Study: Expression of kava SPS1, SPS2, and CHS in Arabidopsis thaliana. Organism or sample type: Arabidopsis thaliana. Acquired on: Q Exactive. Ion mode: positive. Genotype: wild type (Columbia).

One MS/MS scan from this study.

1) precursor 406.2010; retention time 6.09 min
88.0758, 99.4 [C4H10NO+]
107.0493, 9.7 [C7H7O+]
213.0910, 100.0 [C14H13O2+]
213.1601, 3.6
214.0331, 3.3
225.0912, 19.9 [C15H13O2+]
319.1334, 11.6 [C21H19O3+ loss of C4H9NO]
406.2003, 6.3 [C25H28NO4+ (precursor)]
ID: C25H28NO4+; most likely C25H27NO4 as [M+H]+. No structure assigned. Estimated probability 0.86.
